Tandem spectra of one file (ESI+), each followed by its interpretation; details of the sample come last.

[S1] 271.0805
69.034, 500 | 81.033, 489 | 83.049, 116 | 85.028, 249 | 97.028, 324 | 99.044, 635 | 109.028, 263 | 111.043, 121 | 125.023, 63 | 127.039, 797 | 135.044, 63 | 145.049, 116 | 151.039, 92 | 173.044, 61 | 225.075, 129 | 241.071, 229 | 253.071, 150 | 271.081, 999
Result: Composition C12H15O7+; not identified further. (p = 0.99). tR 1.7 min.
Fragment ions: 271.081: C12H15O7+ precursor; 253.071: C12H13O6+ (H2O lost); 241.071: C11H13O6+ (CH2O lost); 225.075: C11H13O5+ (CH2O2 lost); 173.044: C7H9O5+ (C5H6O2 lost); 151.039: C8H7O3+ (C4H8O4 lost); 145.049: C6H9O4+ (C6H6O3 lost); 135.044: C8H7O2+ (C4H8O5 lost); 127.039: C6H7O3+ (C6H8O4 lost); 125.023: C6H5O3+ (C6H10O4 lost); 111.043: C6H7O2+ (C6H8O5 lost); 109.028: C6H5O2+ (C6H10O5 lost); 99.044: C5H7O2+ (C7H8O5 lost); 97.028: C5H5O2+ (C7H10O5 lost); 85.028: C4H5O2+ (C8H10O5 lost); 83.049: C5H7O+ (C7H8O6 lost); 81.033: C5H5O+ (C7H10O6 lost); 69.034: C4H5O+

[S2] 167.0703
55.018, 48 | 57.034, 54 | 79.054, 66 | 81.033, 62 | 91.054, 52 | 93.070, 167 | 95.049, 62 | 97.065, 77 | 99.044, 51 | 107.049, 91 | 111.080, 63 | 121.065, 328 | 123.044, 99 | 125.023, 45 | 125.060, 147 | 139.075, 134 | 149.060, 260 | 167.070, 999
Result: Composition C9H11O3+; not identified further. (p = 1.00). tR 1.9 min.
Fragment ions: 167.070: C9H11O3+ precursor; 149.060: C9H9O2+ (H2O lost); 139.075: C8H11O2+ (CO lost); 125.060: C7H9O2+ (C2H2O lost); 125.023: C6H5O3+ (C3H6 lost); 123.044: C7H7O2+ (C2H4O lost); 121.065: C8H9O+ (CH2O2 lost); 111.080: C7H11O+ (C2O2 lost); 107.049: C7H7O+ (C2H4O2 lost); 99.044: C5H7O2+ (C4H4O lost); 97.065: C6H9O+ (C3H2O2 lost); 95.049: C6H7O+ (C3H4O2 lost); 93.070: C7H9+ (C2H2O3 lost); 91.054: C7H7+ (C2H4O3 lost); 81.033: C5H5O+ (C4H6O2 lost); 79.054: C6H7+ (C3H4O3 lost); 57.034: C3H5O+ (C6H6O2 lost); 55.018: C3H3O+ (C6H8O2 lost)

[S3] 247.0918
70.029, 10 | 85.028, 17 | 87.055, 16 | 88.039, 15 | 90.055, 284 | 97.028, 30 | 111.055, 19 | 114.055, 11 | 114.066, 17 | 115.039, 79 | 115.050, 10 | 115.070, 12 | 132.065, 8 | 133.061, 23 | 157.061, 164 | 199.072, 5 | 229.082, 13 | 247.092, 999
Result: Composition C9H15N2O6+; not identified further. (p = 1.00). tR 1.9 min.
Fragment ions: 247.092: C9H15N2O6+ precursor; 229.082: C9H13N2O5+ (H2O lost); 157.061: C6H9N2O3+ (C3H6O3 lost); 133.061: C4H9N2O3+ (C5H6O3 lost); 115.039: C5H7O3+ (C4H8N2O3 lost); 111.055: C5H7N2O+ (C4H8O5 lost); 97.028: C5H5O2+ (C4H10N2O4 lost); 90.055: C3H8NO2+ (C6H7NO4 lost); 88.039: C3H6NO2+ (C6H9NO4 lost); 87.055: C3H7N2O+ (C6H8O5 lost); 85.028: C4H5O2+ (C5H10N2O4 lost)
Ranked candidates: 5,6-Dihydrouridine, O=C1CCN(C2OC(CO)C(O)C2O)C(=O)N1 as [M+H]+ (0.14); CC(NC(=O)NC1OC(CO)C(O)C1O)C(=O)O as [M+H-H2O]+ (0.11); something else (0.75)

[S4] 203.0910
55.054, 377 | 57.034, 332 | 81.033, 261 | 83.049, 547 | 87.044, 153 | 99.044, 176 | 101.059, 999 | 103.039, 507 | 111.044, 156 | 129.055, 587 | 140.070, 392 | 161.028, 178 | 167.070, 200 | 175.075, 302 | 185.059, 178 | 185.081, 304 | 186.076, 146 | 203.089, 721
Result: Composition C9H15O5+; not identified further. (p = 0.99). tR 1.9 min.
Fragment ions: 203.089: C9H15O5+ precursor; 185.081: C9H13O4+ (H2O lost); 167.070: C9H11O3+ (2 H2O lost); 129.055: C6H9O3+ (C3H6O2 lost); 111.044: C6H7O2+ (C3H8O3 lost); 103.039: C4H7O3+ (C5H8O2 lost); 101.059: C5H9O2+ (C4H6O3 lost); 99.044: C5H7O2+ (C4H8O3 lost); 87.044: C4H7O2+ (C5H8O3 lost); 83.049: C5H7O+ (C4H8O4 lost); 81.033: C5H5O+ (C4H10O4 lost); 57.034: C3H5O+ (C6H10O4 lost); 55.054: C4H7+ (C5H8O5 lost)

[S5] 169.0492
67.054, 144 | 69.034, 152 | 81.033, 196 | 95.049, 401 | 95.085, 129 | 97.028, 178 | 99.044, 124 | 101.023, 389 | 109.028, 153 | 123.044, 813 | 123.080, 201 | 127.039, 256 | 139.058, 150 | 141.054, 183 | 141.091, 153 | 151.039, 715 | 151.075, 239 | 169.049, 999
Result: Composition C8H9O4+; not identified further. (p = 1.00). tR 1.8 min.
Fragment ions: 169.049: C8H9O4+ precursor; 151.039: C8H7O3+ (H2O lost); 141.054: C7H9O3+ (CO lost); 127.039: C6H7O3+ (C2H2O lost); 123.044: C7H7O2+ (CH2O2 lost); 109.028: C6H5O2+ (C2H4O2 lost); 101.023: C4H5O3+ (C4H4O lost); 99.044: C5H7O2+ (C3H2O2 lost); 97.028: C5H5O2+ (C3H4O2 lost); 95.049: C6H7O+ (C2H2O3 lost); 81.033: C5H5O+ (C3H4O3 lost); 69.034: C4H5O+ (C4H4O3 lost); 67.054: C5H7+ (C3H2O4 lost)

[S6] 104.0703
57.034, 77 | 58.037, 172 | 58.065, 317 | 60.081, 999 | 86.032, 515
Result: Ion C4H10NO2+, likely [M+H]+ of C4H9NO2; structure open. (p = 0.98). tR 1.9 min.
Fragment ions: 60.081: C3H10N+ (CO2 lost); 58.065: C3H8N+ (CH2O2 lost); 57.034: C3H5O+ (CH5NO lost)
Ranked candidates for C4H9NO2 [M+H]+: N-Ethylglycine, CCNCC(=O)O (0.30); N-methyl-beta-alanine, CNCCC(=O)O (0.10); Dimethylglycine, CN(C)CC(=O)O (0.05); propylcarbamic acid, CCCNC(=O)O (0.05); something else (0.50)

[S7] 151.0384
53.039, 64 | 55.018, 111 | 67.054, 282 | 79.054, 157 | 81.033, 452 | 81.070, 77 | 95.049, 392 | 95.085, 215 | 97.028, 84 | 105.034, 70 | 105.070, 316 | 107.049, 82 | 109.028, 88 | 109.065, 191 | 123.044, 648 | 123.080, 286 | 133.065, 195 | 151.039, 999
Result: Composition C8H7O3+; not identified further. (p = 0.99). tR 1.9 min.
Fragment ions: 151.039: C8H7O3+ precursor; 123.044: C7H7O2+ (CO lost); 109.028: C6H5O2+ (C2H2O lost); 107.049: C7H7O+ (CO2 lost); 105.034: C7H5O+ (CH2O2 lost); 97.028: C5H5O2+ (C3H2O lost); 95.049: C6H7O+ (C2O2 lost); 81.033: C5H5O+ (C3H2O2 lost); 79.054: C6H7+ (C2O3 lost); 67.054: C5H7+ (C3O3 lost); 55.018: C3H3O+ (C5H4O2 lost); 53.039: C4H5+ (C4H2O3 lost)

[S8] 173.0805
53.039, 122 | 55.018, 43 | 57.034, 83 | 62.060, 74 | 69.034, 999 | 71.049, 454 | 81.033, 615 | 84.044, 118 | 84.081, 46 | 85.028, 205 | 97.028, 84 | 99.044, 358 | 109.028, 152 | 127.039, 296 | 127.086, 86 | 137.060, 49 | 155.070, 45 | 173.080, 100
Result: Composition C8H13O4+; not identified further. (p = 0.99). tR 2.0 min.
Fragment ions: 173.080: C8H13O4+ precursor; 155.070: C8H11O3+ (H2O lost); 137.060: C8H9O2+ (2 H2O lost); 127.039: C6H7O3+ (C2H6O lost); 109.028: C6H5O2+ (C2H8O2 lost); 99.044: C5H7O2+ (C3H6O2 lost); 97.028: C5H5O2+ (C3H8O2 lost); 85.028: C4H5O2+ (C4H8O2 lost); 81.033: C5H5O+ (C3H8O3 lost); 71.049: C4H7O+ (C4H6O3 lost); 69.034: C4H5O+ (C4H8O3 lost); 57.034: C3H5O+ (C5H8O3 lost); 55.018: C3H3O+ (C5H10O3 lost); 53.039: C4H5+ (C4H8O4 lost)

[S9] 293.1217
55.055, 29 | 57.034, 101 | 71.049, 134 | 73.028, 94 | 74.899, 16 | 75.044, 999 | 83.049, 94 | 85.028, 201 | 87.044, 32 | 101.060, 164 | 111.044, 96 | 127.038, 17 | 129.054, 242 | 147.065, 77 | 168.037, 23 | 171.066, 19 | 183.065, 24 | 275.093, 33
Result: Composition C12H21O8+; not identified further. (p = 1.00). tR 2.0 min.
Fragment ions: 147.065: C6H11O4+ (C6H10O4 lost); 129.054: C6H9O3+ (C6H12O5 lost); 111.044: C6H7O2+ (C6H14O6 lost); 101.060: C5H9O2+ (C7H12O6 lost); 85.028: C4H5O2+; 83.049: C5H7O+; 75.044: C3H7O2+; 73.028: C3H5O2+; 71.049: C4H7O+; 57.034: C3H5O+
Ranked candidates for C12H22O9 [M+H-H2O]+: alpha-Rha-(1->2)-Rha, CC1OC(OC2C(O)OC(C)C(O)C2O)C(O)C(O)C1O (0.06); alpha-Rhap-(1->3)-Rhap, CC1OC(OC2C(O)C(C)OC(O)C2O)C(O)C(O)C1O (0.05); something else (0.89)

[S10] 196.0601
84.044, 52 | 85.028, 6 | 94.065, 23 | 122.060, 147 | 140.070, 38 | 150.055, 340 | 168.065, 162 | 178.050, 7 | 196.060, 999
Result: Composition C9H10NO4+; not identified further. (p = 1.00). tR 1.8 min.
Fragment ions: 196.060: C9H10NO4+ precursor; 168.065: C8H10NO3+ (CO lost); 150.055: C8H8NO2+ (CH2O2 lost); 140.070: C7H10NO2+ (C2O2 lost); 122.060: C7H8NO+ (C2H2O3 lost); 94.065: C6H8N+ (C3H2O4 lost); 84.044: C4H6NO+ (C5H4O3 lost)

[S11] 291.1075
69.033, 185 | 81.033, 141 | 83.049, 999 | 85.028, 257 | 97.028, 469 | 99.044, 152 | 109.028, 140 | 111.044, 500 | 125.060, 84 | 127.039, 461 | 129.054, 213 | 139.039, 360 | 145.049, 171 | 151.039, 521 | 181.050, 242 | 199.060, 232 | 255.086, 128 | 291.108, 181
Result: Composition C12H19O8+; not identified further. (p = 0.97). tR 1.9 min.
Fragment ions: 291.108: C12H19O8+ precursor; 255.086: C12H15O6+ (2 H2O lost); 199.060: C9H11O5+ (C3H8O3 lost); 181.050: C9H9O4+ (C3H10O4 lost); 151.039: C8H7O3+ (C4H12O5 lost); 145.049: C6H9O4+ (C6H10O4 lost); 139.039: C7H7O3+ (C5H12O5 lost); 129.054: C6H9O3+ (C6H10O5 lost); 127.039: C6H7O3+ (C6H12O5 lost); 125.060: C7H9O2+ (C5H10O6 lost); 111.044: C6H7O2+ (C6H12O6 lost); 109.028: C6H5O2+ (C6H14O6 lost); 99.044: C5H7O2+ (C7H12O6 lost); 97.028: C5H5O2+ (C7H14O6 lost); 85.028: C4H5O2+; 83.049: C5H7O+; 81.033: C5H5O+; 69.033: C4H5O+

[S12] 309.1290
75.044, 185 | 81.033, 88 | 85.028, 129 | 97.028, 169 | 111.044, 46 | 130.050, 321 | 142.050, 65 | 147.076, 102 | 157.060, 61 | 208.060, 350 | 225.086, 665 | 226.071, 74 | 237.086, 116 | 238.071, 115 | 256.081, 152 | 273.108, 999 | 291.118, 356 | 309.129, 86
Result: Ion C11H21N2O8+, likely [M+H]+ of C11H20N2O8; structure open. (p = 0.98). tR 1.7 min.
Fragment ions: 309.129: C11H21N2O8+ precursor; 291.118: C11H19N2O7+ (H2O lost); 273.108: C11H17N2O6+ (2 H2O lost); 256.081: C11H14NO6+ (2 H2O + NH3 lost); 238.071: C11H12NO5+ (H9NO3 lost); 237.086: C11H13N2O4+ (H8O4 lost); 226.071: C10H12NO5+ (CH9NO3 lost); 225.086: C10H13N2O4+ (CH8O4 lost); 208.060: C10H10NO4+ (CH11NO4 lost); 157.060: C6H9N2O3+ (C5H12O5 lost); 147.076: C5H11N2O3+ (C6H10O5 lost); 142.050: C6H8NO3+ (C5H13NO5 lost); 130.050: C5H8NO3+ (C6H13NO5 lost); 111.044: C6H7O2+ (C5H14N2O6 lost); 97.028: C5H5O2+; 85.028: C4H5O2+; 81.033: C5H5O+; 75.044: C3H7O2+
Ranked candidates for C11H20N2O8 [M+H]+: NC(=O)CCC(NCC(=O)C(O)C(O)C(O)CO)C(=O)O (0.45); NC(=O)CCC(NC(C=O)C(O)C(O)C(O)CO)C(=O)O (in silico) (0.03); something else (0.52)

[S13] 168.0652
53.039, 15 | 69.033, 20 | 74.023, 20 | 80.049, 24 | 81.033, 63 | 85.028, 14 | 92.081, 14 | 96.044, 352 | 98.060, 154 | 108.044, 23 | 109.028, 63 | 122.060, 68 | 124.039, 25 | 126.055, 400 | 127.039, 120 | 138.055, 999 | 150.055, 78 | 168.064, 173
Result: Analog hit: N-acetylglucosamine | CC(=O)NC1C(O)OC(CO)C(O)C1O | [M+H-2H2O]+ | delta -18.0106 | -H2O. That gives C8H10NO3+. The formula is firmer than the structure. May be an in-source fragment of S10. tR 1.8 min.
Fragment ions: 168.064: C8H10NO3+ precursor; 150.055: C8H8NO2+ (H2O lost); 138.055: C7H8NO2+ (CH2O lost); 127.039: C6H7O3+ (C2H3N lost); 126.055: C6H8NO2+ (C2H2O lost); 109.028: C6H5O2+ (C2H5NO lost); 108.044: C6H6NO+ (C2H4O2 lost); 98.060: C5H8NO+ (C3H2O2 lost); 96.044: C5H6NO+ (C3H4O2 lost); 81.033: C5H5O+ (C3H5NO2 lost); 80.049: C5H6N+ (C3H4O3 lost); 69.033: C4H5O+ (C4H5NO2 lost); 53.039: C4H5+ (C4H5NO3 lost)

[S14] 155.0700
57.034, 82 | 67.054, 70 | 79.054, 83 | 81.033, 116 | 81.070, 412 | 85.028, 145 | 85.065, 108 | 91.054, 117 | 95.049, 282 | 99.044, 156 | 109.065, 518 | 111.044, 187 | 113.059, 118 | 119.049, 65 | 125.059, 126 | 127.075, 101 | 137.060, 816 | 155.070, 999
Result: Composition C8H11O3+; not identified further. (p = 1.00). tR 1.9 min.
Fragment ions: 155.070: C8H11O3+ precursor; 137.060: C8H9O2+ (H2O lost); 127.075: C7H11O2+ (CO lost); 125.059: C7H9O2+ (CH2O lost); 119.049: C8H7O+ (2 H2O lost); 113.059: C6H9O2+ (C2H2O lost); 111.044: C6H7O2+ (C2H4O lost); 109.065: C7H9O+ (CH2O2 lost); 99.044: C5H7O2+ (C3H4O lost); 95.049: C6H7O+ (C2H4O2 lost); 91.054: C7H7+ (CH2O2 + H2O lost); 85.065: C5H9O+ (C3H2O2 lost); 85.028: C4H5O2+ (C4H6O lost); 81.070: C6H9+ (C2H2O3 lost); 81.033: C5H5O+ (C3H6O2 lost); 79.054: C6H7+ (C2H4O3 lost); 67.054: C5H7+ (C3H4O3 lost); 57.034: C3H5O+ (C5H6O2 lost)

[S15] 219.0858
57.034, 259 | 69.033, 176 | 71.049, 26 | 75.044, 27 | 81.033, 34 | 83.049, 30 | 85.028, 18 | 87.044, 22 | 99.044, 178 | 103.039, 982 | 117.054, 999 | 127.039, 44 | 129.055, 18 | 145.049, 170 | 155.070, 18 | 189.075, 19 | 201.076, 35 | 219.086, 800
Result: Ion C9H15O6+, likely [M+H]+ of C9H14O6; structure open. (p = 0.74). tR 1.9 min.
Fragment ions: 219.086: C9H15O6+ precursor; 145.049: C6H9O4+ (C3H6O2 lost); 127.039: C6H7O3+ (C3H8O3 lost); 117.054: C5H9O3+ (C4H6O3 lost); 103.039: C4H7O3+ (C5H8O3 lost); 99.044: C5H7O2+ (C4H8O4 lost); 69.033: C4H5O+ (C5H10O5 lost); 57.034: C3H5O+ (C6H10O5 lost)

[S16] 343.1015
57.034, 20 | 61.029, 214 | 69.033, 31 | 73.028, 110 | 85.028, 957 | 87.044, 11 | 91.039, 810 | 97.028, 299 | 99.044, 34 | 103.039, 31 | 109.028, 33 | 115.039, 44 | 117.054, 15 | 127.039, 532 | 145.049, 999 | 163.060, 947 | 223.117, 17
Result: Best ion formula, uncertain: C15H19O9+. (p = 0.80). tR 1.6 min.
Fragment ions: 163.060: C6H11O5+ (C9H8O4 lost); 145.049: C6H9O4+ (C9H10O5 lost); 127.039: C6H7O3+; 115.039: C5H7O3+; 97.028: C5H5O2+; 91.039: C3H7O3+; 85.028: C4H5O2+; 73.028: C3H5O2+; 61.029: C2H5O2+

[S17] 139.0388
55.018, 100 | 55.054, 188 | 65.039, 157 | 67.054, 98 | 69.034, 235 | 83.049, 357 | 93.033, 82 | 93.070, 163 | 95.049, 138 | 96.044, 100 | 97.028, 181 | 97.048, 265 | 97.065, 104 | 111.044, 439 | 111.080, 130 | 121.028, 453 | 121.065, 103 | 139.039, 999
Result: Composition C7H7O3+; not identified further. (p = 1.00) May be an in-source fragment of S11. tR 1.8 min.
Fragment ions: 139.039: C7H7O3+ precursor; 121.028: C7H5O2+ (H2O lost); 111.044: C6H7O2+ (CO lost); 97.028: C5H5O2+ (C2H2O lost); 95.049: C6H7O+ (CO2 lost); 93.033: C6H5O+ (CH2O2 lost); 83.049: C5H7O+ (C2O2 lost); 69.034: C4H5O+ (C3H2O2 lost); 67.054: C5H7+ (C2O3 lost); 65.039: C5H5+ (C2H2O3 lost); 55.054: C4H7+ (C3O3 lost); 55.018: C3H3O+ (C4H4O2 lost)

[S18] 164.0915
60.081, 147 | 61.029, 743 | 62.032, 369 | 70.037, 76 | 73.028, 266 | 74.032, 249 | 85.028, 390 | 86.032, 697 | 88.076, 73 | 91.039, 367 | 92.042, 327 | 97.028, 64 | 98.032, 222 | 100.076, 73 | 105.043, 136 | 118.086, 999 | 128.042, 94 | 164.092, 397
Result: Composition C6H14NO4+; not identified further. (p = 0.99). tR 1.6 min.
Fragment ions: 164.092: C6H14NO4+ precursor; 118.086: C5H12NO2+ (CH2O2 lost); 100.076: C5H10NO+ (CH2O2 + H2O lost); 97.028: C5H5O2+ (CH9NO2 lost); 91.039: C3H7O3+ (C3H7NO lost); 88.076: C4H10NO+ (C2H4O3 lost); 85.028: C4H5O2+ (C2H9NO2 lost); 73.028: C3H5O2+ (C3H9NO2 lost); 61.029: C2H5O2+ (C4H9NO2 lost); 60.081: C3H10N+ (C3H4O4 lost)

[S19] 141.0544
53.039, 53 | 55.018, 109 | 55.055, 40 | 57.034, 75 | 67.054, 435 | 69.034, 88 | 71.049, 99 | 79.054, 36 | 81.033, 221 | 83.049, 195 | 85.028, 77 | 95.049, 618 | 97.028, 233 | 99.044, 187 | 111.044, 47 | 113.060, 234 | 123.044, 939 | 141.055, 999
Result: Composition C7H9O3+; not identified further. (p = 0.99). tR 1.8 min.
Fragment ions: 141.055: C7H9O3+ precursor; 123.044: C7H7O2+ (H2O lost); 113.060: C6H9O2+ (CO lost); 111.044: C6H7O2+ (CH2O lost); 99.044: C5H7O2+ (C2H2O lost); 97.028: C5H5O2+ (C2H4O lost); 95.049: C6H7O+ (CH2O2 lost); 85.028: C4H5O2+ (C3H4O lost); 83.049: C5H7O+ (C2H2O2 lost); 81.033: C5H5O+ (C2H4O2 lost); 71.049: C4H7O+ (C3H2O2 lost); 69.034: C4H5O+ (C3H4O2 lost); 67.054: C5H7+ (C2H2O3 lost); 57.034: C3H5O+ (C4H4O2 lost); 55.055: C4H7+ (C3H2O3 lost); 55.018: C3H3O+ (C4H6O2 lost); 53.039: C4H5+ (C3H4O3 lost)

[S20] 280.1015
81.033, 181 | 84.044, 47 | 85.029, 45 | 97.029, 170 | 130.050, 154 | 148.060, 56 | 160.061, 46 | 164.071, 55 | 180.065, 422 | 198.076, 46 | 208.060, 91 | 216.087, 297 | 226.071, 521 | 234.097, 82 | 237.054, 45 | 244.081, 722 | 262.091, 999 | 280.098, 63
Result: Ion C10H18NO8+, likely [M+H]+ of C10H17NO8; structure open. (p = 0.96). tR 1.9 min.
Fragment ions: 262.091: C10H16NO7+ (H2O lost); 244.081: C10H14NO6+ (2 H2O lost); 234.097: C9H16NO6+ (CH2O2 lost); 226.071: C10H12NO5+ (3 H2O lost); 216.087: C9H14NO5+ (CH2O2 + H2O lost); 208.060: C10H10NO4+ (H8O4 lost); 198.076: C9H12NO4+ (CH6O4 lost); 180.065: C9H10NO3+ (CH8O5 lost); 164.071: C9H10NO2+ (CH8O6 lost); 160.061: C6H10NO4+ (C4H8O4 lost); 148.060: C5H10NO4+ (C5H8O4 lost); 130.050: C5H8NO3+ (C5H10O5 lost); 97.029: C5H5O2+ (C5H13NO6 lost); 85.029: C4H5O2+ (C6H13NO6 lost); 84.044: C4H6NO+ (C6H12O7 lost); 81.033: C5H5O+ (C5H13NO7 lost)
Ranked candidates for C10H17NO8 [M+H]+: O=C(O)CCC(NCC1(O)OCC(O)C1O)C(=O)O (in silico) (0.07); O=C(O)CCC(NCC(=O)C(O)C(O)CO)C(=O)O (in silico) (0.04); NC(CCC(=O)O)C(=O)OCC1OC(O)C(O)C1O (0.04); something else (0.85)

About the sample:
Organism or sample type: Homo sapiens
Method: LC-MS/MS positive, data-dependent MS2 setting IE2
Material: breast milk
Title: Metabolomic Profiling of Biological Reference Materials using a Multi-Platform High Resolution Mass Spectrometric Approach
Tags: Metabolomics, Biofluid
MassIVE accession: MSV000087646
